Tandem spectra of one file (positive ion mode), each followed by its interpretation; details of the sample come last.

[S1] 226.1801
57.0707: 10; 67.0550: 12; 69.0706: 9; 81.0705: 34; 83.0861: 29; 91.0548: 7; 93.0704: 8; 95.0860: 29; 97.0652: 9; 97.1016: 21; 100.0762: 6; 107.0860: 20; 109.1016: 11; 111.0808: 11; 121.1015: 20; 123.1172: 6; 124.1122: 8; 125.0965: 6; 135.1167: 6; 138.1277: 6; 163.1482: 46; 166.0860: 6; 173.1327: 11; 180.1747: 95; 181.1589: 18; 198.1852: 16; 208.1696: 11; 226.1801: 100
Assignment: The ion is C13H24NO2+. Estimated probability 1.00. RT = 31.4 min.
Possible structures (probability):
  13-amino-13-oxotridecanoic acid, NC(=O)CCCCCCCCCCCC(=O)O as [M+H-H2O]+ (in silico): 0.09
  azacyclotetradecane-2,14-dione, O=C1CCCCCCCCCCCC(=O)N1 as [M+H]+: 0.03
  12-(methylamino)-12-oxododecanoic acid, CNC(=O)CCCCCCCCCCC(=O)O as [M+H-H2O]+: 0.03
  other: 0.85
Assigned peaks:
  57.0707: C4H9+
  67.0550: C5H7+
  69.0706: C5H9+
  81.0705: C6H9+
  83.0861: C6H11+
  91.0548: C7H7+
  93.0704: C7H9+
  95.0860: C7H11+
  97.0652: C6H9O+
  97.1016: C7H13+
  100.0762: C5H10NO+
  107.0860: C8H11+
  109.1016: C8H13+
  111.0808: C7H11O+
  121.1015: C9H13+
  123.1172: C9H15+
  124.1122: C8H14N+
  125.0965: C8H13O+
  135.1167: C10H15+ (loss of C3H9NO2)
  138.1277: C9H16N+ (loss of C4H8O2)
  163.1482: C12H19+ (loss of CH5NO2)
  173.1327: C13H17+ (loss of 2 H2O + NH3)
  180.1747: C12H22N+ (loss of CH2O2)
  181.1589: C12H21O+ (loss of CH3NO)
  198.1852: C12H24NO+ (loss of CO)
  208.1696: C13H22NO+ (loss of H2O)
  226.1801: C13H24NO2+ (precursor)

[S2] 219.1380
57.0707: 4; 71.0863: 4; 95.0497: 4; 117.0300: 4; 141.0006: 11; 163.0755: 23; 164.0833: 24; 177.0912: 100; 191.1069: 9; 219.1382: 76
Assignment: The ion is C14H19O2+. Estimated probability 0.99. RT = 31.4 min.
Assigned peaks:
  57.0707: C4H9+
  71.0863: C5H11+
  163.0755: C10H11O2+ (loss of C4H8)
  164.0833: C10H12O2+•
  177.0912: C11H13O2+ (loss of C3H6)
  191.1069: C12H15O2+ (loss of C2H4)
  219.1382: C14H19O2+ (precursor)

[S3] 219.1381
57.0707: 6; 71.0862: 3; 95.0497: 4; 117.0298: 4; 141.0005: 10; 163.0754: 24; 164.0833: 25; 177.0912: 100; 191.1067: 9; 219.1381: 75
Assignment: The ion is C14H19O2+. Estimated probability 0.99. RT = 30.9 min.
Possible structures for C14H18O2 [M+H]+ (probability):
  2,2,7,7-tetramethyl-3,6-dihydrofuro[3,2-g][1]benzofuran, CC1(C)Cc2ccc3c(c2O1)OC(C)(C)C3: 0.12
  3,8-dimethyl-2,3,4,7,8,9-hexahydropyrano[2,3-g]chromene, CC1COc2cc3c(cc2C1)OCC(C)C3: 0.05
  2,2-dimethyl-7-(2-methylprop-2-enoxy)-3H-1-benzofuran, C=C(C)COc1cccc2c1OC(C)(C)C2: 0.04
  other: 0.79
Assigned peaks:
  57.0707: C4H9+
  163.0754: C10H11O2+ (loss of C4H8)
  164.0833: C10H12O2+•
  177.0912: C11H13O2+ (loss of C3H6)
  191.1067: C12H15O2+ (loss of C2H4)
  219.1381: C14H19O2+ (precursor)

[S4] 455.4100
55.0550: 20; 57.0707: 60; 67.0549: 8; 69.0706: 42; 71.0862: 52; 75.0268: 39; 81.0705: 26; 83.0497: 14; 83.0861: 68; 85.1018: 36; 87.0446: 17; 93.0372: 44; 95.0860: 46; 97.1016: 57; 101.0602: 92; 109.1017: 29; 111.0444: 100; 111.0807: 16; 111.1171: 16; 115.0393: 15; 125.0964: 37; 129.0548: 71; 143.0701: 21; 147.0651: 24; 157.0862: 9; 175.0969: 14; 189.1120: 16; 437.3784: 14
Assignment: Ion C28H55O4+, likely [M+H]+ of C28H54O4; structure open. Likely class: Fatty Acyls. Estimated probability 0.96. RT = 31.3 min.
Assigned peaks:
  55.0550: C4H7+
  57.0707: C4H9+
  67.0549: C5H7+
  69.0706: C5H9+
  71.0862: C5H11+
  81.0705: C6H9+
  83.0497: C5H7O+
  83.0861: C6H11+
  85.1018: C6H13+
  87.0446: C4H7O2+
  95.0860: C7H11+
  97.1016: C7H13+
  101.0602: C5H9O2+
  109.1017: C8H13+
  111.0444: C6H7O2+
  111.0807: C7H11O+
  111.1171: C8H15+
  115.0393: C5H7O3+
  125.0964: C8H13O+
  129.0548: C6H9O3+
  143.0701: C7H11O3+
  147.0651: C6H11O4+
  157.0862: C8H13O3+
  175.0969: C8H15O4+
  189.1120: C9H17O4+

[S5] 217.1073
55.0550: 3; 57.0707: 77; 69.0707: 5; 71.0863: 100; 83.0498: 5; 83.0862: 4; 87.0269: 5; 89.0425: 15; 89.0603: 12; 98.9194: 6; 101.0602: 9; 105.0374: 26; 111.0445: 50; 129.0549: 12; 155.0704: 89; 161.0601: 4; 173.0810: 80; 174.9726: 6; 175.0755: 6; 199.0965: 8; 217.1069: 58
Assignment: Tentative composition C10H17O5+. Estimated probability 0.57. RT = 31.2 min.
Assigned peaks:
  57.0707: C4H9+
  69.0707: C5H9+
  71.0863: C5H11+
  83.0498: C5H7O+
  89.0603: C4H9O2+
  101.0602: C5H9O2+
  111.0445: C6H7O2+
  129.0549: C6H9O3+ (loss of C4H8O2)
  155.0704: C8H11O3+ (loss of C2H6O2)
  173.0810: C8H13O4+ (loss of C2H4O)
  199.0965: C10H15O4+ (loss of H2O)
  217.1069: C10H17O5+ (precursor)

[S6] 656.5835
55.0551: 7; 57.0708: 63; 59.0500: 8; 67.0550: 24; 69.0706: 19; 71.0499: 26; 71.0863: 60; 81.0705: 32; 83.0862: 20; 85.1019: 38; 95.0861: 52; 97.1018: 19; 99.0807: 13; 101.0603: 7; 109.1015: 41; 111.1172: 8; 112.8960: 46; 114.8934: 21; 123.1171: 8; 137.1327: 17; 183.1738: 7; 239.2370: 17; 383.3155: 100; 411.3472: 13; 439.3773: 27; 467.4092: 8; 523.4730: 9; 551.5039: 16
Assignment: triacylglycerol; TG 36:0; C39H74O6; [M+NH4]+. RT = 31.0 min.
Assigned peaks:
  55.0551: C4H7+
  57.0708: C4H9+
  59.0500: C3H7O+
  67.0550: C5H7+
  69.0706: C5H9+
  71.0499: C4H7O+
  71.0863: C5H11+
  81.0705: C6H9+
  83.0862: C6H11+
  85.1019: C6H13+
  95.0861: C7H11+
  97.1018: C7H13+
  99.0807: C6H11O+
  101.0603: C5H9O2+
  109.1015: C8H13+
  111.1172: C8H15+
  123.1171: C9H15+
  137.1327: C10H17+
  239.2370: C16H31O+
  411.3472: C25H47O4+
  523.4730: C33H63O4+
  551.5039: C35H67O4+

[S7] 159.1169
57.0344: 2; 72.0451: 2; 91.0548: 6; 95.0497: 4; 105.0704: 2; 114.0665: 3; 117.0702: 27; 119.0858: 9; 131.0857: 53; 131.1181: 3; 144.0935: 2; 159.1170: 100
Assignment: The ion is C12H15+. Estimated probability 1.00. RT = 30.9 min.
Assigned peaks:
  91.0548: C7H7+ (loss of C5H8)
  105.0704: C8H9+ (loss of C4H6)
  117.0702: C9H9+ (loss of C3H6)
  119.0858: C9H11+ (loss of C3H4)
  131.0857: C10H11+ (loss of C2H4)
  159.1170: C12H15+ (precursor)

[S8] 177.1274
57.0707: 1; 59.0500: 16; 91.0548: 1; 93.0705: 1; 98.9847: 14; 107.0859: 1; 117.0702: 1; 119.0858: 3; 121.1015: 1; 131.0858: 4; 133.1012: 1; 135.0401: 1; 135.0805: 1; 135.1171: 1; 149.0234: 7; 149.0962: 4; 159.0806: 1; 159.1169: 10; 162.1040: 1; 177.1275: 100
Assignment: The ion is C12H17O+. Estimated probability 0.98. RT = 31.4 min.
Assigned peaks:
  59.0500: C3H7O+
  91.0548: C7H7+ (loss of C5H10O)
  93.0705: C7H9+ (loss of C5H8O)
  107.0859: C8H11+ (loss of C4H6O)
  117.0702: C9H9+ (loss of C3H8O)
  119.0858: C9H11+ (loss of C3H6O)
  121.1015: C9H13+ (loss of C3H4O)
  131.0858: C10H11+ (loss of C2H6O)
  149.0962: C10H13O+ (loss of C2H4)
  159.1169: C12H15+ (loss of H2O)
  177.1275: C12H17O+ (precursor)

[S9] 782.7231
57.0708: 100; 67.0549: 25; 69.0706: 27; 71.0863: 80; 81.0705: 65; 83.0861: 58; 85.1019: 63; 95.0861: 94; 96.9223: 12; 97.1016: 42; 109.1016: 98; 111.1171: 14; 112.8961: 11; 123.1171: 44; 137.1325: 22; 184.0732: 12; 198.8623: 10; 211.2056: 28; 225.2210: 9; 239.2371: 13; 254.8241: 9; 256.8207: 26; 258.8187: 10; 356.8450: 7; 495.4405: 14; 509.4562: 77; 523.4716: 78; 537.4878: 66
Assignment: Lipid: TG 45:0 (C48H92O6, [M+NH4]+). RT = 31.5 min.
Assigned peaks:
  57.0708: C4H9+
  67.0549: C5H7+
  69.0706: C5H9+
  71.0863: C5H11+
  81.0705: C6H9+
  83.0861: C6H11+
  85.1019: C6H13+
  95.0861: C7H11+
  97.1016: C7H13+
  109.1016: C8H13+
  111.1171: C8H15+
  123.1171: C9H15+
  137.1325: C10H17+
  211.2056: C14H27O+
  239.2371: C16H31O+

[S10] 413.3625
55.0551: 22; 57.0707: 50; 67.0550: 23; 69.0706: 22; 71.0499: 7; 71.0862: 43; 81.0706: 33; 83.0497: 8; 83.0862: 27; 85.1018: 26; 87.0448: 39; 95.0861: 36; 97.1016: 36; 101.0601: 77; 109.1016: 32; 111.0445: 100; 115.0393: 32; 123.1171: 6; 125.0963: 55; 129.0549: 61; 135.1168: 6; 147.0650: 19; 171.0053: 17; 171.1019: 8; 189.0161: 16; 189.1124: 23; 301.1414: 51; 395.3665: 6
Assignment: Ion C25H49O4+, likely [M+H]+ of C25H48O4; structure open. Likely class: Fatty Acyls. Estimated probability 0.98. RT = 31.4 min.
Assigned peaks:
  55.0551: C4H7+
  57.0707: C4H9+
  67.0550: C5H7+
  69.0706: C5H9+
  71.0499: C4H7O+
  71.0862: C5H11+
  81.0706: C6H9+
  83.0497: C5H7O+
  83.0862: C6H11+
  85.1018: C6H13+
  87.0448: C4H7O2+
  95.0861: C7H11+
  97.1016: C7H13+
  101.0601: C5H9O2+
  109.1016: C8H13+
  111.0445: C6H7O2+
  115.0393: C5H7O3+
  123.1171: C9H15+
  125.0963: C8H13O+
  129.0549: C6H9O3+
  135.1168: C10H15+
  147.0650: C6H11O4+
  171.1019: C9H15O3+
  189.1124: C9H17O4+

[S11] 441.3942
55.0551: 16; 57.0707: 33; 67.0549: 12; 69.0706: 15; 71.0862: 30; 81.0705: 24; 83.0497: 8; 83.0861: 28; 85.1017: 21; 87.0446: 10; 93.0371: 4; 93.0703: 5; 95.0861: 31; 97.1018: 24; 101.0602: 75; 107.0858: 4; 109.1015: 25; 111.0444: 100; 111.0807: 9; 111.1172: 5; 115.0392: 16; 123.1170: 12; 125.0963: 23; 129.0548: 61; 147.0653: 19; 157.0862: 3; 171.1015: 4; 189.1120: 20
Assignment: Ion C27H53O4+, likely [M+H]+ of C27H52O4; structure open. Likely class: Fatty Acyls. Estimated probability 0.98. RT = 31.5 min.
Assigned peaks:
  55.0551: C4H7+
  57.0707: C4H9+
  67.0549: C5H7+
  69.0706: C5H9+
  71.0862: C5H11+
  81.0705: C6H9+
  83.0497: C5H7O+
  83.0861: C6H11+
  85.1017: C6H13+
  87.0446: C4H7O2+
  93.0703: C7H9+
  95.0861: C7H11+
  97.1018: C7H13+
  101.0602: C5H9O2+
  109.1015: C8H13+
  111.0444: C6H7O2+
  111.0807: C7H11O+
  111.1172: C8H15+
  115.0392: C5H7O3+
  123.1170: C9H15+
  125.0963: C8H13O+
  129.0548: C6H9O3+
  147.0653: C6H11O4+
  171.1015: C9H15O3+
  189.1120: C9H17O4+

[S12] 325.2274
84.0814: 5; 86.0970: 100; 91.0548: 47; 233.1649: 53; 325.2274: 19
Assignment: The ion is C21H29N2O+. Estimated probability 1.00. RT = 30.9 min.
Assigned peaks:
  84.0814: C5H10N+
  86.0970: C5H12N+
  91.0548: C7H7+
  233.1649: C14H21N2O+ (loss of C7H8)
  325.2274: C21H29N2O+ (precursor)

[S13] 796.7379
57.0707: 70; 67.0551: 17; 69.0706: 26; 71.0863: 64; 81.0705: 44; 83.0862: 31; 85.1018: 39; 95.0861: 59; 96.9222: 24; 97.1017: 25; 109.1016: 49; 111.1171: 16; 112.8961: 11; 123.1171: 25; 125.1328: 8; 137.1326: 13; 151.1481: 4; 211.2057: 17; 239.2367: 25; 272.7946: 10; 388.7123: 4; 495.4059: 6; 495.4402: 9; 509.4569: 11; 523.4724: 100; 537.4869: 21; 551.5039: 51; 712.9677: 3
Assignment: triacylglycerol; TG 46:0; C49H94O6; [M+NH4]+. RT = 31.4 min.
Assigned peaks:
  57.0707: C4H9+
  67.0551: C5H7+
  69.0706: C5H9+
  71.0863: C5H11+
  81.0705: C6H9+
  83.0862: C6H11+
  85.1018: C6H13+
  95.0861: C7H11+
  97.1017: C7H13+
  109.1016: C8H13+
  111.1171: C8H15+
  123.1171: C9H15+
  125.1328: C9H17+
  137.1326: C10H17+
  151.1481: C11H19+
  211.2057: C14H27O+
  509.4569: C32H61O4+
  523.4724: C33H63O4+
  551.5039: C35H67O4+

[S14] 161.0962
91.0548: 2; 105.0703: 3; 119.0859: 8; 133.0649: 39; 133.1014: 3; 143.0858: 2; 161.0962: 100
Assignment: The ion is C11H13O+. Estimated probability 1.00. RT = 31.0 min.
Assigned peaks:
  91.0548: C7H7+ (loss of C4H6O)
  105.0703: C8H9+ (loss of C3H4O)
  119.0859: C9H11+ (loss of C2H2O)
  133.0649: C9H9O+ (loss of C2H4)
  133.1014: C10H13+ (loss of CO)
  143.0858: C11H11+ (loss of H2O)
  161.0962: C11H13O+ (precursor)

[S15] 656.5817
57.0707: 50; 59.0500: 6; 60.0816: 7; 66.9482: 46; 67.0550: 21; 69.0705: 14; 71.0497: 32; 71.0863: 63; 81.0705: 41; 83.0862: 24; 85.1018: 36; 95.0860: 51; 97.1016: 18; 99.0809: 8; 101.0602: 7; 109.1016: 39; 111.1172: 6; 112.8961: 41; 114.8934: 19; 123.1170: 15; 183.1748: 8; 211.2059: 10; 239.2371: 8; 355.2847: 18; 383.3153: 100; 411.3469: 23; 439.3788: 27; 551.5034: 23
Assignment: Lipid: TG 36:0 (C39H74O6, [M+NH4]+). RT = 31.5 min.
Assigned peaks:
  57.0707: C4H9+
  59.0500: C3H7O+
  67.0550: C5H7+
  69.0705: C5H9+
  71.0497: C4H7O+
  71.0863: C5H11+
  81.0705: C6H9+
  83.0862: C6H11+
  85.1018: C6H13+
  95.0860: C7H11+
  97.1016: C7H13+
  99.0809: C6H11O+
  101.0602: C5H9O2+
  109.1016: C8H13+
  111.1172: C8H15+
  123.1170: C9H15+
  183.1748: C12H23O+
  211.2059: C14H27O+
  239.2371: C16H31O+
  355.2847: C21H39O4+
  439.3788: C27H51O4+

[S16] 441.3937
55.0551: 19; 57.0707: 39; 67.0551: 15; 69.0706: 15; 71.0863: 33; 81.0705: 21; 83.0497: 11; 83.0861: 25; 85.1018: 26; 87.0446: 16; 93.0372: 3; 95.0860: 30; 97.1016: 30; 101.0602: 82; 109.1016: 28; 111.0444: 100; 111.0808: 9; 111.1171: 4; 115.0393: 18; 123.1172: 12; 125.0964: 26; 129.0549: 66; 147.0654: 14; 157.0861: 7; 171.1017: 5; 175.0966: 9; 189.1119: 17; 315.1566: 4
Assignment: Ion C27H53O4+, likely [M+H]+ of C27H52O4; structure open. Likely class: Fatty Acyls. Estimated probability 0.98. RT = 30.9 min.
Assigned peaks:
  55.0551: C4H7+
  57.0707: C4H9+
  67.0551: C5H7+
  69.0706: C5H9+
  71.0863: C5H11+
  81.0705: C6H9+
  83.0497: C5H7O+
  83.0861: C6H11+
  85.1018: C6H13+
  87.0446: C4H7O2+
  95.0860: C7H11+
  97.1016: C7H13+
  101.0602: C5H9O2+
  109.1016: C8H13+
  111.0444: C6H7O2+
  111.0808: C7H11O+
  115.0393: C5H7O3+
  123.1172: C9H15+
  125.0964: C8H13O+
  129.0549: C6H9O3+
  147.0654: C6H11O4+
  157.0861: C8H13O3+
  171.1017: C9H15O3+
  175.0966: C8H15O4+
  189.1119: C9H17O4+

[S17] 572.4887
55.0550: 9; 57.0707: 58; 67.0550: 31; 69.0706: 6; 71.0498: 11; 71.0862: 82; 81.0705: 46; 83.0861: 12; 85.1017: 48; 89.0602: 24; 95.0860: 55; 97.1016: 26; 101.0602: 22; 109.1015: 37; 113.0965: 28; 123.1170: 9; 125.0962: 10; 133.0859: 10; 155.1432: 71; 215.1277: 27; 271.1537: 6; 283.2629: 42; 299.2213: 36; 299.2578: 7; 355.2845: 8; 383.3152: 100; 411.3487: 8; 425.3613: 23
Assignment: triacylglycerol; TG 30:0; C33H62O6; [M+NH4]+. RT = 31.1 min.
Assigned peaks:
  55.0550: C4H7+
  57.0707: C4H9+
  67.0550: C5H7+
  69.0706: C5H9+
  71.0498: C4H7O+
  71.0862: C5H11+
  81.0705: C6H9+
  83.0861: C6H11+
  85.1017: C6H13+
  95.0860: C7H11+
  97.1016: C7H13+
  101.0602: C5H9O2+
  109.1015: C8H13+
  113.0965: C7H13O+
  123.1170: C9H15+
  125.0962: C8H13O+
  155.1432: C10H19O+
  215.1277: C11H19O4+
  355.2845: C21H39O4+
  411.3487: C25H47O4+

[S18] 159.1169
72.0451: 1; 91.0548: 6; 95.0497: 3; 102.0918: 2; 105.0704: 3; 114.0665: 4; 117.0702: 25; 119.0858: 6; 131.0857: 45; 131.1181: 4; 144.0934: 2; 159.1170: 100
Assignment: The ion is C12H15+. Estimated probability 1.00. RT = 31.5 min.
Assigned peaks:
  91.0548: C7H7+ (loss of C5H8)
  105.0704: C8H9+ (loss of C4H6)
  117.0702: C9H9+ (loss of C3H6)
  119.0858: C9H11+ (loss of C3H4)
  131.0857: C10H11+ (loss of C2H4)
  159.1170: C12H15+ (precursor)

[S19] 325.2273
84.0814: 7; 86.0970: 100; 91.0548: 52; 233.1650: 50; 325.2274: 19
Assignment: The ion is C21H29N2O+. Likely class: Carboxylic acids and derivatives. Estimated probability 1.00. RT = 31.5 min.
Assigned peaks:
  84.0814: C5H10N+
  86.0970: C5H12N+
  91.0548: C7H7+
  233.1650: C14H21N2O+ (loss of C7H8)
  325.2274: C21H29N2O+ (precursor)

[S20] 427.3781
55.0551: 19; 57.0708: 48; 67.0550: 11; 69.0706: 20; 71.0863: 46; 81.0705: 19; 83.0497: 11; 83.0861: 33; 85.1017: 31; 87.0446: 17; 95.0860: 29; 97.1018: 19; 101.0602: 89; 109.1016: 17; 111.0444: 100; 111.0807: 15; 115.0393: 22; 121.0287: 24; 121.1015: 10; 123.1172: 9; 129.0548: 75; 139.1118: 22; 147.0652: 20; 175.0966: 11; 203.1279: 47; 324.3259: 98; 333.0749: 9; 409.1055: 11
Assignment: Ion C26H51O4+, likely [M+H]+ of C26H50O4; structure open. Likely class: Fatty Acyls. Estimated probability 0.97. RT = 31.4 min.
Possible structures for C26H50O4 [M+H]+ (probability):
  bis(8-methylnonyl) hexanedioate, CC(C)CCCCCCCOC(=O)CCCCC(=O)OCCCCCCCC(C)C: 0.06
  1-O-hexadecyl 6-O-(2-methylpropyl) hexanedioate, CCCCCCCCCCCCCCCCOC(=O)CCCCC(=O)OCC(C)C: 0.04
  other: 0.90
Assigned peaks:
  55.0551: C4H7+
  57.0708: C4H9+
  67.0550: C5H7+
  69.0706: C5H9+
  71.0863: C5H11+
  81.0705: C6H9+
  83.0497: C5H7O+
  83.0861: C6H11+
  85.1017: C6H13+
  87.0446: C4H7O2+
  95.0860: C7H11+
  97.1018: C7H13+
  101.0602: C5H9O2+
  109.1016: C8H13+
  111.0444: C6H7O2+
  111.0807: C7H11O+
  115.0393: C5H7O3+
  121.1015: C9H13+
  123.1172: C9H15+
  129.0548: C6H9O3+
  139.1118: C9H15O+
  147.0652: C6H11O4+
  175.0966: C8H15O4+
  203.1279: C10H19O4+

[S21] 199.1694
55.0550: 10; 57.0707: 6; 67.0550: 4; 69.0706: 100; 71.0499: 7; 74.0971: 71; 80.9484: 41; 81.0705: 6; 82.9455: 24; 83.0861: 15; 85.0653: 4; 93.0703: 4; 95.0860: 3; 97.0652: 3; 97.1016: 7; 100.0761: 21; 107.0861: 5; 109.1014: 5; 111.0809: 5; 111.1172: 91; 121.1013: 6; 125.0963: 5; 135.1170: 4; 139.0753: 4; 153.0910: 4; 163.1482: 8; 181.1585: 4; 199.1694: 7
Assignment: The ion is C12H23O2+. Estimated probability 0.98. RT = 31.2 min.
Possible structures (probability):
  CC(C)C(=O)OCC(C)(C)C(O)C(C)C as [M+H-H2O]+: 0.12
  [(E)-6-methylhept-4-enyl] 2-methylpropanoate, CC(C)C=CCCCOC(=O)C(C)C as [M+H]+: 0.03
  other: 0.85
Assigned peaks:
  55.0550: C4H7+
  57.0707: C4H9+
  67.0550: C5H7+
  69.0706: C5H9+
  71.0499: C4H7O+
  81.0705: C6H9+
  83.0861: C6H11+
  97.1016: C7H13+
  107.0861: C8H11+ (loss of C4H12O2)
  109.1014: C8H13+ (loss of C4H10O2)
  111.0809: C7H11O+ (loss of C5H12O)
  111.1172: C8H15+ (loss of C4H8O2)
  121.1013: C9H13+ (loss of C3H10O2)
  125.0963: C8H13O+ (loss of C4H10O)
  135.1170: C10H15+ (loss of C2H8O2)
  163.1482: C12H19+ (loss of 2 H2O)
  199.1694: C12H23O2+ (precursor)

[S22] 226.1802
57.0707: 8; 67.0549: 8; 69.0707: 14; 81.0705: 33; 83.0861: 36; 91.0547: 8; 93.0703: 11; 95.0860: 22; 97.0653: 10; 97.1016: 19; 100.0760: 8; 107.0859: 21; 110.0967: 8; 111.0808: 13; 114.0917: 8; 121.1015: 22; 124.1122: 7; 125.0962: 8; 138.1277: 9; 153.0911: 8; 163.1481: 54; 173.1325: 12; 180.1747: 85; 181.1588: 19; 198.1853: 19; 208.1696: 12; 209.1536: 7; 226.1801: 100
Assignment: The ion is C13H24NO2+. Estimated probability 1.00. RT = 30.9 min.
Possible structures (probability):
  13-amino-13-oxotridecanoic acid, NC(=O)CCCCCCCCCCCC(=O)O as [M+H-H2O]+ (in silico): 0.09
  azacyclotetradecane-2,14-dione, O=C1CCCCCCCCCCCC(=O)N1 as [M+H]+: 0.03
  12-(methylamino)-12-oxododecanoic acid, CNC(=O)CCCCCCCCCCC(=O)O as [M+H-H2O]+: 0.03
  other: 0.85
Assigned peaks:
  57.0707: C4H9+
  67.0549: C5H7+
  69.0707: C5H9+
  81.0705: C6H9+
  83.0861: C6H11+
  91.0547: C7H7+
  93.0703: C7H9+
  95.0860: C7H11+
  97.0653: C6H9O+
  97.1016: C7H13+
  100.0760: C5H10NO+
  107.0859: C8H11+
  110.0967: C7H12N+
  111.0808: C7H11O+
  114.0917: C6H12NO+
  121.1015: C9H13+
  124.1122: C8H14N+
  125.0962: C8H13O+
  138.1277: C9H16N+ (loss of C4H8O2)
  153.0911: C9H13O2+ (loss of C4H11N)
  163.1481: C12H19+ (loss of CH5NO2)
  173.1325: C13H17+ (loss of 2 H2O + NH3)
  180.1747: C12H22N+ (loss of CH2O2)
  181.1588: C12H21O+ (loss of CH3NO)
  198.1853: C12H24NO+ (loss of CO)
  208.1696: C13H22NO+ (loss of H2O)
  209.1536: C13H21O2+ (loss of NH3)
  226.1801: C13H24NO2+ (precursor)

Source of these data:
Study organism: Bathymodiolus antarcticus|1684310
Instrument: Q Exactive
Preparation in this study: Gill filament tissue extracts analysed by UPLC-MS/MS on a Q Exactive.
Material: gill filament
Project: MetaboLights MTBLS746 - GNPS Spatial metabolomics of in situ, host-microbe interactions (UPLC-MS/MS assay)
Accession: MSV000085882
